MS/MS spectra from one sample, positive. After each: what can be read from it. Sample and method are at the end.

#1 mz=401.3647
strong (>30%): 109.1008 [C8H13+] 365.3423 [C24H45O2+] 383.3525 [C24H47O3+]
medium (5-30%): 67.0551 [C5H7+] 127.1110 [C8H15O+]
weak (<5%): 239.2395
What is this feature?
Ion C24H49O4+, likely [M+H]+ of C24H48O4; structure open. Confidence 1.00. Observed at 3.7 min.

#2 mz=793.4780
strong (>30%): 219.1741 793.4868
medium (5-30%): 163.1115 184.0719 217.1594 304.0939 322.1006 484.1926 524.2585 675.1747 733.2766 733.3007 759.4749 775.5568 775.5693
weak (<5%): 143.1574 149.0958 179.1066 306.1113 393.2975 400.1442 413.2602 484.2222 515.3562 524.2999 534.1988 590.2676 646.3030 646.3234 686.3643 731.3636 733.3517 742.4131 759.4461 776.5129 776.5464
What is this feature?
Unknown. Observed at 3.8 min.

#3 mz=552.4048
strong (>30%): 552.4042 [C28H59NO7P+ precursor]
medium (5-30%): 184.0734 [C5H15NO4P+] 534.3937 [C28H57NO6P+]
weak (<5%): 104.1077 [C5H14NO+] 124.9991 [C2H6O4P+] 369.3403 550.6464
Which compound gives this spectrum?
[M+H]+ of LPC 20:0, C28H58NO7P (rule-based lipid annotation). Observed at 3.3 min.

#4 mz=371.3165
strong (>30%): 129.0543 [C6H9O3+] 371.3198 [C22H43O4+ precursor]
medium (5-30%): 59.0612 101.0602 [C5H9O2+] 111.0435 [C6H7O2+] 147.0641 [C6H11O4+] 241.1789 [C14H25O3+ from *C(=O)CCCCC(=O)OCC(CC)CCCC] 259.1888 [C14H27O4+ from *OC(=O)CCCCC(=O)OCC(CC)CCCC] 268.9763
weak (<5%): 57.0725 71.0870 88.1133 166.9565
Which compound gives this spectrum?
Di(2-ethylhexyl) adipate, C22H42O4, [M+H]+, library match (level 2). SMILES CCCCC(CC)COC(=O)CCCCC(=O)OCC(CC)CCCC. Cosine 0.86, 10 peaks. Observed at 3.5 min.

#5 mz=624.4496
strong (>30%): 165.0908 [C10H13O2+] 431.3903 [C29H51O2+] 624.4500 [C35H62NO8+ precursor]
medium (5-30%): 607.4250 [C35H59O8+]
Which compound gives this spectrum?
Ion C35H62NO8+, likely [M+NH4]+ of C35H58O8; structure open. Confidence 1.00. Observed at 3.3 min.
Structure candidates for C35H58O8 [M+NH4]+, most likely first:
Cc1c(C)c2c(c(C)c1OC1OC(C(=O)O)C(O)C(O)C1O)CCC(C)(CCCC(C)CCCC(C)CCCC(C)C)O2 (in silico) 0.23
something else 0.77

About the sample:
Organism or sample type: Mus musculus
Sample: material: plasma; strain: C57BL/6; time: 24 weeks of age; treatment: high-fat diet
Data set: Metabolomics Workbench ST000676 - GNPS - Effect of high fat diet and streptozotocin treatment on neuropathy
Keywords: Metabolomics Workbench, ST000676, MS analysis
